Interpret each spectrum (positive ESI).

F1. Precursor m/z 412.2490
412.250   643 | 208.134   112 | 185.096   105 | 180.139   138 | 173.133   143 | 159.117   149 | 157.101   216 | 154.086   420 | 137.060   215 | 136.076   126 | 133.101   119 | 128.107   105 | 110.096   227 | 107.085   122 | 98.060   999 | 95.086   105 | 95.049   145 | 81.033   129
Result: Composition C25H34NO4+; not identified further. May be an in-source fragment. Elutes at 7.3 min.
Fragment ions: 412.250 precursor | 208.134 C12H18NO2+ | 185.096 C13H13O+ | 180.139 C11H18NO+ | 173.133 C13H17+ | 159.117 C12H15+ | 157.101 C12H13+ | 154.086 C8H12NO2+ | 137.060 C8H9O2+ | 136.076 C8H10NO+ | 133.101 C10H13+ | 128.107 C7H14NO+ | 110.096 C7H12N+ | 107.085 C8H11+ | 98.060 C5H8NO+ | 95.086 C7H11+ | 95.049 C6H7O+ | 81.033 C5H5O+

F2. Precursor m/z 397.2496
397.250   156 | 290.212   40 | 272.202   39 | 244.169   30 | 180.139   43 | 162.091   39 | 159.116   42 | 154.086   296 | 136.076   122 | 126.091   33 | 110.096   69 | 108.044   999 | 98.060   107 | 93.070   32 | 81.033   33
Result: Composition C24H33N2O3+; not identified further. Elutes at 7.2 min.
Fragment ions: 397.250 precursor | 180.139 C11H18NO+ | 159.116 C12H15+ | 154.086 C8H12NO2+ | 136.076 C8H10NO+ | 110.096 C7H12N+ | 108.044 C6H6NO+ | 98.060 C5H8NO+

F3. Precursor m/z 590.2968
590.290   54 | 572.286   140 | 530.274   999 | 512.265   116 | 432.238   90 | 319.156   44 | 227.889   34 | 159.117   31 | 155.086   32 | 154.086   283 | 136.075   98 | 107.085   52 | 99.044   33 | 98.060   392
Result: Tentative composition C31H44NO10+. Elutes at 7.8 min.
Fragment ions: 590.290 precursor | 572.286 C31H42NO9+ (loss of H2O) | 530.274 C29H40NO8+ (loss of C2H4O2) | 512.265 C29H38NO7+ (loss of C2H6O3) | 432.238 C24H34NO6+ | 154.086 C8H12NO2+ | 136.075 C8H10NO+ | 107.085 C8H11+ | 98.060 C5H8NO+

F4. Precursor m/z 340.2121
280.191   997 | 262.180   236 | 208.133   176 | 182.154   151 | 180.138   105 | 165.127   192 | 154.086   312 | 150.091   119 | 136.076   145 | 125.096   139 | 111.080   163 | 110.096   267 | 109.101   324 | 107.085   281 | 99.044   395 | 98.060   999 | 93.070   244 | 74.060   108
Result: C18H30NO5+; most likely C18H29NO5 as [M+H]+. No structure assigned. Elutes at 7.5 min.
Fragment ions: 280.191 C16H26NO3+ (loss of C2H4O2) | 262.180 C16H24NO2+ (loss of C2H6O3) | 208.133 C12H18NO2+ | 182.154 C11H20NO+ | 180.138 C11H18NO+ | 165.127 C11H17O+ | 154.086 C8H12NO2+ | 150.091 C9H12NO+ | 136.076 C8H10NO+ | 125.096 C8H13O+ | 111.080 C7H11O+ | 110.096 C7H12N+ | 109.101 C8H13+ | 107.085 C8H11+ | 99.044 C5H7O2+ | 98.060 C5H8NO+ | 93.070 C7H9+ | 74.060 C3H8NO+

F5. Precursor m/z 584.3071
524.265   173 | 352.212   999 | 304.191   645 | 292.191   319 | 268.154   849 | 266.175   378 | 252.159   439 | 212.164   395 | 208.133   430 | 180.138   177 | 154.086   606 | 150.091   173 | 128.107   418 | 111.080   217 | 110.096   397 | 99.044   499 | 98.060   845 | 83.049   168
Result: C29H46NO11+; most likely C29H45NO11 as [M+H]+. No structure assigned. Elutes at 7.2 min.
Fragment ions: 352.212 C19H30NO5+ | 304.191 C18H26NO3+ | 292.191 C17H26NO3+ | 268.154 C14H22NO4+ | 266.175 C15H24NO3+ | 252.159 C14H22NO3+ | 212.164 C12H22NO2+ | 208.133 C12H18NO2+ | 180.138 C11H18NO+ | 154.086 C8H12NO2+ | 150.091 C9H12NO+ | 128.107 C7H14NO+ | 111.080 C7H11O+ | 110.096 C7H12N+ | 99.044 C5H7O2+ | 98.060 C5H8NO+ | 83.049 C5H7O+

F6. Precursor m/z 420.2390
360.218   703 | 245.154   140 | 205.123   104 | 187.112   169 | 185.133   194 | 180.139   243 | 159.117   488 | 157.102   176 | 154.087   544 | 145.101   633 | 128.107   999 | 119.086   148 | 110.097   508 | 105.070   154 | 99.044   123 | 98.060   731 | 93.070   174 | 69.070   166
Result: Composition C23H34NO6+; not identified further. Elutes at 7.2 min.
Fragment ions: 360.218 C21H30NO4+ (loss of C2H4O2) | 245.154 C16H21O2+ | 205.123 C13H17O2+ | 187.112 C13H15O+ | 185.133 C14H17+ | 180.139 C11H18NO+ | 159.117 C12H15+ | 157.102 C12H13+ | 154.087 C8H12NO2+ | 145.101 C11H13+ | 128.107 C7H14NO+ | 119.086 C9H11+ | 110.097 C7H12N+ | 105.070 C8H9+ | 99.044 C5H7O2+ | 98.060 C5H8NO+ | 93.070 C7H9+ | 69.070 C5H9+

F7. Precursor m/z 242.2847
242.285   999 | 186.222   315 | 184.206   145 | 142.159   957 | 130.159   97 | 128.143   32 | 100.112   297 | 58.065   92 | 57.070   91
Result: C16H36N, seen as [M]+. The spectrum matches Tetrabutylammonium, CCCC[N+](CCCC)(CCCC)CCCC (MSI level 2). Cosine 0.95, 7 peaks. Elutes at 7.4 min.
Fragment ions: 242.285 precursor | 186.222 C12H28N+ (loss of C4H8) | 184.206 C12H26N+ (loss of C4H10) | 142.159 C9H20N+ | 130.159 C8H20N+ | 128.143 C8H18N+ | 100.112 C6H14N+

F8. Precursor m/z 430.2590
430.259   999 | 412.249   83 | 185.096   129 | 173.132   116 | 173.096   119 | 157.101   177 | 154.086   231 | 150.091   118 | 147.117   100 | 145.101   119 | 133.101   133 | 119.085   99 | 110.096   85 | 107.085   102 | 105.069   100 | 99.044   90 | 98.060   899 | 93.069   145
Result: Composition C25H36NO5+; not identified further. Elutes at 7.3 min.
Fragment ions: 430.259 precursor | 412.249 C25H34NO4+ (loss of H2O) | 185.096 C13H13O+ | 173.132 C13H17+ | 173.096 C12H13O+ | 157.101 C12H13+ | 154.086 C8H12NO2+ | 150.091 C9H12NO+ | 147.117 C11H15+ | 145.101 C11H13+ | 133.101 C10H13+ | 119.085 C9H11+ | 110.096 C7H12N+ | 107.085 C8H11+ | 105.069 C8H9+ | 99.044 C5H7O2+ | 98.060 C5H8NO+ | 93.069 C7H9+

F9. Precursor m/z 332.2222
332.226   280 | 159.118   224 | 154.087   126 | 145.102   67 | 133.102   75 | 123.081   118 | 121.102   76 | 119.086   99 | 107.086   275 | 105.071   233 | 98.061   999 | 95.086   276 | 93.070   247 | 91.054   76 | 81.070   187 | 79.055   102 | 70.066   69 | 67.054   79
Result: Composition C20H30NO3+; not identified further. May be an in-source fragment. Elutes at 7.7 min.
Fragment ions: 332.226 precursor | 159.118 C12H15+ | 154.087 C8H12NO2+ | 145.102 C11H13+ | 133.102 C10H13+ | 123.081 C8H11O+ | 119.086 C9H11+ | 107.086 C8H11+ | 105.071 C8H9+ | 98.061 C5H8NO+ | 95.086 C7H11+ | 93.070 C7H9+ | 91.054 C7H7+ | 81.070 C6H9+ | 79.055 C6H7+ | 70.066 C4H8N+ | 67.054 C5H7+

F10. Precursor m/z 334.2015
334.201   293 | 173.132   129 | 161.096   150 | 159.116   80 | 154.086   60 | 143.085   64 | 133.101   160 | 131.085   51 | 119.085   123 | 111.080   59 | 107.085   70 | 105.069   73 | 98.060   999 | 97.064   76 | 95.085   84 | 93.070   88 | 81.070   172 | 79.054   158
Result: Composition C19H28NO4+; not identified further. Elutes at 7.8 min.
Fragment ions: 334.201 precursor | 173.132 C13H17+ | 161.096 C11H13O+ | 159.116 C12H15+ | 154.086 C8H12NO2+ | 143.085 C11H11+ | 133.101 C10H13+ | 131.085 C10H11+ | 119.085 C9H11+ | 111.080 C7H11O+ | 107.085 C8H11+ | 105.069 C8H9+ | 98.060 C5H8NO+ | 97.064 C6H9O+ | 95.085 C7H11+ | 93.070 C7H9+ | 81.070 C6H9+ | 79.054 C6H7+

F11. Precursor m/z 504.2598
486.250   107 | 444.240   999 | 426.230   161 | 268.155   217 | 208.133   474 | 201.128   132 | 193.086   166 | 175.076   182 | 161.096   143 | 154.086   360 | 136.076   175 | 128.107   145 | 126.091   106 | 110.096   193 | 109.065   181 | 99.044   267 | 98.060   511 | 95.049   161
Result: Composition C27H38NO8+; not identified further. Elutes at 7.3 min.
Fragment ions: 486.250 C27H36NO7+ (loss of H2O) | 444.240 C25H34NO6+ (loss of C2H4O2) | 268.155 C14H22NO4+ | 208.133 C12H18NO2+ | 201.128 C14H17O+ | 193.086 C11H13O3+ | 175.076 C11H11O2+ | 161.096 C11H13O+ | 154.086 C8H12NO2+ | 136.076 C8H10NO+ | 128.107 C7H14NO+ | 126.091 C7H12NO+ | 110.096 C7H12N+ | 109.065 C7H9O+ | 99.044 C5H7O2+ | 98.060 C5H8NO+ | 95.049 C6H7O+

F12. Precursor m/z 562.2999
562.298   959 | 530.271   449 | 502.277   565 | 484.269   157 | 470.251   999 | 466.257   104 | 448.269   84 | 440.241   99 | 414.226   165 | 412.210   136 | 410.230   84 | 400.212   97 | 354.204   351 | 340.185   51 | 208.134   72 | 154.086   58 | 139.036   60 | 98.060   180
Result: C28H45NNaO9+; most likely C28H45NO9 as [M+Na]+. No structure assigned. Class: Organooxygen compounds. Elutes at 7.8 min.
Fragment ions: 562.298 precursor | 530.271 C27H41NNaO8+ (loss of CH4O) | 502.277 C26H41NNaO7+ (loss of C2H4O2) | 484.269 C28H38NO6+ (loss of H7NaO3) | 470.251 C25H37NNaO6+ (loss of C3H8O3) | 448.269 C25H38NO6+ | 440.241 C24H35NNaO5+ | 414.226 C22H33NNaO5+ | 412.210 C22H31NNaO5+ | 410.230 C23H33NNaO4+ | 354.204 C20H29NNaO3+ | 208.134 C12H18NO2+ | 154.086 C8H12NO2+ | 139.036 C5H8NaO3+ | 98.060 C5H8NO+
Chance of each structure for C28H45NO9 [M+Na]+: COC1(C)CC(O)(CO)C(O)C(C=CC(C)=CCC2OC(C)C(NC(=O)C=CC(C)OC(C)=O)CC2C)O1 (in silico) (0.19) | CCC(=O)OC(C)C=CC(=O)NC1CC(C)C(CC=C(C)C=CC2OC(C)(O)CC(O)(CO)C2O)OC1C (in silico) (0.04) | CC(=O)OCC1(O)C(O)C(C=CC(C)=CCC2OC(C)C(NC(=O)C=CC(C)C)CC2C)OC(C)(O)C1O (0.04) | none of these (0.73)

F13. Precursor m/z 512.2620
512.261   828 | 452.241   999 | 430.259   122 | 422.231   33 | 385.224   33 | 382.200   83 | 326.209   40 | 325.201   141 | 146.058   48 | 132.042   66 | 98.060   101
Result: C27H39NNaO7+; most likely C27H39NO7 as [M+Na]+. No structure assigned. Elutes at 7.3 min.
Fragment ions: 512.261 precursor | 452.241 C25H35NNaO5+ (loss of C2H4O2) | 430.259 C25H36NO5+ (loss of C2H3NaO2) | 382.200 C21H29NNaO4+ | 326.209 C19H29NNaO2+ | 325.201 C18H29O5+ | 146.058 C7H9NNaO+ | 132.042 C6H7NNaO+ | 98.060 C5H8NO+
Chance of each structure for C27H39NO7 [M+Na]+: CC(=O)OC(C)C=CC(=O)NC1CC(C)C(CC=C(C)C=CC2OC(C)=CC3(CO3)C2O)OC1C (in silico) (0.07) | CC(=O)OC(C)C=CC(=O)NC1CCC(CC=C(C)C=CC2OC3(CC3)CC3(CO3)C2O)OC1C (0.05) | none of these (0.88)

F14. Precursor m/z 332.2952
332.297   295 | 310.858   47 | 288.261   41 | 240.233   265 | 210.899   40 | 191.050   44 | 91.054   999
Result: Composition C22H38NO+; not identified further. Elutes at 7.8 min.
Fragment ions: 332.297 precursor | 240.233 C15H30NO+ (loss of C7H8) | 91.054 C7H7+
Chance of each structure for C22H37NO [M+H]+: N-Benzylpentadecanamide, CCCCCCCCCCCCCCC(=O)NCc1ccccc1 (0.13) | CC(C)CCC1(CCNCc2ccccc2)CCOC(C(C)C)C1 (0.03) | none of these (0.84)

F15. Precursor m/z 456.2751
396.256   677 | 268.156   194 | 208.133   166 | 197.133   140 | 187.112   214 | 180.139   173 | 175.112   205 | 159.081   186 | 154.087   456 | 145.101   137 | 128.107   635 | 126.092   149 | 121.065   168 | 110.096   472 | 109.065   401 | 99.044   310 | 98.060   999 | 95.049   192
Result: Composition C27H38NO5+; not identified further. Elutes at 7.8 min.
Fragment ions: 208.133 C12H18NO2+ | 197.133 C15H17+ | 187.112 C13H15O+ | 180.139 C11H18NO+ | 175.112 C12H15O+ | 159.081 C11H11O+ | 154.087 C8H12NO2+ | 145.101 C11H13+ | 128.107 C7H14NO+ | 126.092 C7H12NO+ | 121.065 C8H9O+ | 110.096 C7H12N+ | 109.065 C7H9O+ | 99.044 C5H7O2+ | 98.060 C5H8NO+ | 95.049 C6H7O+

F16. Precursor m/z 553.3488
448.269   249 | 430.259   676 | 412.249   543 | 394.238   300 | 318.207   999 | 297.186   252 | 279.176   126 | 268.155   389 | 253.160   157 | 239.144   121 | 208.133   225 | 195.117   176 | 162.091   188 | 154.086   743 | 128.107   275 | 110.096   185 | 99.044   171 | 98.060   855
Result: C29H49N2O8+; most likely C29H45NO8 as [M+NH4]+. No structure assigned. Elutes at 7.3 min.
Fragment ions: 448.269 C25H38NO6+ | 318.207 C19H28NO3+ | 297.186 C20H25O2+ | 268.155 C14H22NO4+ | 253.160 C18H21O+ | 239.144 C17H19O+ | 208.133 C12H18NO2+ | 195.117 C15H15+ | 162.091 C10H12NO+ | 154.086 C8H12NO2+ | 128.107 C7H14NO+ | 110.096 C7H12N+ | 99.044 C5H7O2+ | 98.060 C5H8NO+

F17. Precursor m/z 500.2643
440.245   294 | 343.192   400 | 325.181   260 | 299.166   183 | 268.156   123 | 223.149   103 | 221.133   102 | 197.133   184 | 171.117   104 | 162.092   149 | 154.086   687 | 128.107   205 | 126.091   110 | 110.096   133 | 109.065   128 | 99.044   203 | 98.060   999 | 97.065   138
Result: Composition C28H38NO7+; not identified further. Elutes at 7.7 min.
Fragment ions: 223.149 C17H19+ | 197.133 C15H17+ | 171.117 C13H15+ | 162.092 C10H12NO+ | 154.086 C8H12NO2+ | 128.107 C7H14NO+ | 126.091 C7H12NO+ | 110.096 C7H12N+ | 109.065 C7H9O+ | 99.044 C5H7O2+ | 98.060 C5H8NO+ | 97.065 C6H9O+

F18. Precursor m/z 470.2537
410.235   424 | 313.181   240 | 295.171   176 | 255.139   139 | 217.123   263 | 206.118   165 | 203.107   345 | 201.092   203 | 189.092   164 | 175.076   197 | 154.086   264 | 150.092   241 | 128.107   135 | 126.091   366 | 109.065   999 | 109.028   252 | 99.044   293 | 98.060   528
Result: Composition C27H36NO6+; not identified further. Elutes at 7.7 min.
Fragment ions: 217.123 C14H17O2+ | 206.118 C12H16NO2+ | 203.107 C13H15O2+ | 201.092 C13H13O2+ | 189.092 C12H13O2+ | 175.076 C11H11O2+ | 154.086 C8H12NO2+ | 150.092 C9H12NO+ | 128.107 C7H14NO+ | 126.091 C7H12NO+ | 109.065 C7H9O+ | 109.028 C6H5O2+ | 99.044 C5H7O2+ | 98.060 C5H8NO+

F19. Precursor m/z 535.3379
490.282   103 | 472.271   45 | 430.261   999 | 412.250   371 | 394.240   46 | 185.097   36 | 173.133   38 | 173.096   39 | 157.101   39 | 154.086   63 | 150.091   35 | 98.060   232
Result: Composition C29H47N2O7+; not identified further. Class: Fatty Acyls. Elutes at 7.3 min.
Fragment ions: 490.282 C27H40NO7+ (loss of C2H7N) | 472.271 C27H38NO6+ (loss of C2H9NO) | 430.261 C28H34N2O2+• | 154.086 C8H12NO2+ | 98.060 C5H8NO+

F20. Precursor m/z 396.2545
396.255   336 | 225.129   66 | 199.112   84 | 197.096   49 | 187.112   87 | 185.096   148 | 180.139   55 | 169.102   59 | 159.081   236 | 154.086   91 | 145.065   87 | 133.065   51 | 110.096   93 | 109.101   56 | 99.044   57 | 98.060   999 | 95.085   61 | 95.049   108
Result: Tentative composition C25H34NO3+. May be an in-source fragment. Elutes at 7.4 min.
Fragment ions: 396.255 precursor | 199.112 C14H15O+ | 197.096 C14H13O+ | 187.112 C13H15O+ | 185.096 C13H13O+ | 180.139 C11H18NO+ | 169.102 C13H13+ | 159.081 C11H11O+ | 154.086 C8H12NO2+ | 145.065 C10H9O+ | 133.065 C9H9O+ | 110.096 C7H12N+ | 109.101 C8H13+ | 99.044 C5H7O2+ | 98.060 C5H8NO+ | 95.085 C7H11+ | 95.049 C6H7O+

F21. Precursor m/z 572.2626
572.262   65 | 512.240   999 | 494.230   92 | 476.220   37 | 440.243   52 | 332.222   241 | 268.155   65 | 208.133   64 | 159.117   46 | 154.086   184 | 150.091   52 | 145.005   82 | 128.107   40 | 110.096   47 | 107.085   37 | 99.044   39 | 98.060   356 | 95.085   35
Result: C28H43ClNO9+; most likely C28H42ClNO9 as [M+H]+. No structure assigned. Elutes at 7.7 min.
Fragment ions: 572.262 precursor | 512.240 C26H39ClNO7+ (loss of C2H4O2) | 494.230 C26H37ClNO6+ (loss of C2H6O3) | 440.243 C26H34NO5+ | 332.222 C20H30NO3+ | 268.155 C14H22NO4+ | 208.133 C12H18NO2+ | 159.117 C12H15+ | 154.086 C8H12NO2+ | 150.091 C9H12NO+ | 145.005 C6H6ClO2+ | 110.096 C7H12N+ | 98.060 C5H8NO+
Chance of each structure for C28H42ClNO9 [M+H]+: Thailanstatin B, CC(=O)OC(C)C=CC(=O)NC1CC(C)C(CC=C(C)C=CC2OC(CC(=O)O)CC(O)(CCl)C2O)OC1C (0.56) | none of these (0.44)

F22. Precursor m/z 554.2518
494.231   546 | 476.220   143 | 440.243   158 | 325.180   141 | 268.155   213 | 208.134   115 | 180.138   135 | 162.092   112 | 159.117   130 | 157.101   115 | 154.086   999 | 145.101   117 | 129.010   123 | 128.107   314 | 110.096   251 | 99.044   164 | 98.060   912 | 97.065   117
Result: C28H41ClNO8+; most likely C28H40ClNO8 as [M+H]+. No structure assigned. Elutes at 7.7 min.
Fragment ions: 494.231 C26H37ClNO6+ (loss of C2H4O2) | 476.220 C26H35ClNO5+ (loss of C2H6O3) | 440.243 C26H34NO5+ | 325.180 C21H25O3+ | 268.155 C14H22NO4+ | 208.134 C12H18NO2+ | 180.138 C11H18NO+ | 162.092 C10H12NO+ | 159.117 C12H15+ | 157.101 C12H13+ | 154.086 C8H12NO2+ | 145.101 C11H13+ | 129.010 C6H6ClO+ | 128.107 C7H14NO+ | 110.096 C7H12N+ | 99.044 C5H7O2+ | 98.060 C5H8NO+ | 97.065 C6H9O+

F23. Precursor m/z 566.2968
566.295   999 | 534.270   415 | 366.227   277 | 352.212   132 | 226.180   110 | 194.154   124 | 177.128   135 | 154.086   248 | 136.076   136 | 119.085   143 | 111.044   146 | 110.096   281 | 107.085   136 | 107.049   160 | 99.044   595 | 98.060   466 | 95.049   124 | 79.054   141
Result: C29H44NO10+; most likely C29H43NO10 as [M+H]+. No structure assigned. Elutes at 7.2 min.
Fragment ions: 566.295 precursor | 534.270 C28H40NO9+ (loss of CH4O) | 366.227 C20H32NO5+ | 352.212 C19H30NO5+ | 226.180 C13H24NO2+ | 194.154 C12H20NO+ | 177.128 C12H17O+ | 154.086 C8H12NO2+ | 136.076 C8H10NO+ | 119.085 C9H11+ | 111.044 C6H7O2+ | 110.096 C7H12N+ | 107.085 C8H11+ | 107.049 C7H7O+ | 99.044 C5H7O2+ | 98.060 C5H8NO+ | 95.049 C6H7O+ | 79.054 C6H7+

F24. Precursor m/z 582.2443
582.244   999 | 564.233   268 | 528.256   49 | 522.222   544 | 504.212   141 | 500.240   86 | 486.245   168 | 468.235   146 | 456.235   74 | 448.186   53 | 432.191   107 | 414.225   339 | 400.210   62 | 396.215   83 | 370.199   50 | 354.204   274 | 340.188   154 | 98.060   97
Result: C27H42ClNNaO9+; most likely C27H42ClNO9 as [M+Na]+. No structure assigned. Class: Fatty Acyls. Elutes at 7.7 min.
Fragment ions: 582.244 precursor | 564.233 C27H40ClNNaO8+ (loss of H2O) | 522.222 C25H38ClNNaO7+ (loss of C2H4O2) | 504.212 C25H36ClNNaO6+ (loss of C2H6O3) | 448.186 C22H32ClNNaO5+ | 432.191 C22H32ClNNaO4+ | 98.060 C5H8NO+

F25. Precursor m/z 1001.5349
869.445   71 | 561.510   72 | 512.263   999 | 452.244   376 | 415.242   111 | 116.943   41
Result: C54H78N2NaO14+; most likely C27H39NO7 as [2M+Na]+. No structure assigned. Another ion of the same compound would help confirm this. Elutes at 7.3 min.
Fragment ions: 452.244 C27H34NO5+

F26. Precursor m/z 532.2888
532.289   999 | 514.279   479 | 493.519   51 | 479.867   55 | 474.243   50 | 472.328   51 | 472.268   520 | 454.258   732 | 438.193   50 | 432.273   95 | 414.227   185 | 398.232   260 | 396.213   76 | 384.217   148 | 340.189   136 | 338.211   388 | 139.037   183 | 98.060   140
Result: C27H43NNaO8+; most likely C27H43NO8 as [M+Na]+. No structure assigned. Elutes at 7.4 min.
Fragment ions: 532.289 precursor | 514.279 C27H41NNaO7+ (loss of H2O) | 454.258 C27H36NO5+ (loss of H7NaO3) | 432.273 C23H39NNaO5+ | 414.227 C24H32NO5+ | 340.189 C19H27NNaO3+ | 139.037 C5H8NaO3+ | 98.060 C5H8NO+

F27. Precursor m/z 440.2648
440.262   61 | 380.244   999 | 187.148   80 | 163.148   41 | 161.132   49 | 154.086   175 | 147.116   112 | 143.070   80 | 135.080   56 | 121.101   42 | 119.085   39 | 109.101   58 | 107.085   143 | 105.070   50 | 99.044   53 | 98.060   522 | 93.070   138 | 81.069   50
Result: Composition C23H38NO7+; not identified further. Elutes at 7.5 min.
Fragment ions: 440.262 precursor | 380.244 C21H34NO5+ (loss of C2H4O2) | 187.148 C14H19+ | 163.148 C12H19+ | 161.132 C12H17+ | 154.086 C8H12NO2+ | 147.116 C11H15+ | 143.070 C7H11O3+ | 135.080 C9H11O+ | 121.101 C9H13+ | 109.101 C8H13+ | 107.085 C8H11+ | 105.070 C8H9+ | 99.044 C5H7O2+ | 98.060 C5H8NO+ | 93.070 C7H9+ | 81.069 C6H9+

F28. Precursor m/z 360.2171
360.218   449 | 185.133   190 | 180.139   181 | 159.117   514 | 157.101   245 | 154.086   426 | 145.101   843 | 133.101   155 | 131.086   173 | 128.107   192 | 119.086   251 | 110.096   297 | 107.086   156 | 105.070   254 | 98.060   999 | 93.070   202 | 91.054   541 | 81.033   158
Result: Tentative composition C21H30NO4+. Another ion of the same compound would help confirm this. Elutes at 7.2 min.
Fragment ions: 360.218 precursor | 185.133 C14H17+ | 180.139 C11H18NO+ | 159.117 C12H15+ | 157.101 C12H13+ | 154.086 C8H12NO2+ | 145.101 C11H13+ | 133.101 C10H13+ | 131.086 C10H11+ | 128.107 C7H14NO+ | 119.086 C9H11+ | 110.096 C7H12N+ | 107.086 C8H11+ | 105.070 C8H9+ | 98.060 C5H8NO+ | 93.070 C7H9+ | 91.054 C7H7+ | 81.033 C5H5O+

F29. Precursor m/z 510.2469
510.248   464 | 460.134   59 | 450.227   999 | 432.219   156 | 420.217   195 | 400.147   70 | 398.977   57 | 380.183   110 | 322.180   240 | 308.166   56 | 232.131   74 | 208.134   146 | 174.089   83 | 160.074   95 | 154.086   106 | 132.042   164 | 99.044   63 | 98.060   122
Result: Composition C27H37NNaO7+; not identified further. Another ion of the same compound would help confirm this. Elutes at 7.8 min.
Fragment ions: 510.248 precursor | 450.227 C27H32NO5+ (loss of H5NaO2) | 420.217 C26H30NO4+ (loss of CH7NaO3) | 380.183 C21H27NNaO4+ | 322.180 C21H24NO2+ | 232.131 C12H19NNaO2+ | 174.089 C9H13NNaO+ | 160.074 C8H11NNaO+ | 154.086 C8H12NO2+ | 132.042 C6H7NNaO+ | 99.044 C5H7O2+ | 98.060 C5H8NO+

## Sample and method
Species: Burkholderia
Instrument: Orbitrap ID-X
This injection: medium: M9; extract: butanol; method: Orbitrap ID-X LC-MS/MS
Dataset: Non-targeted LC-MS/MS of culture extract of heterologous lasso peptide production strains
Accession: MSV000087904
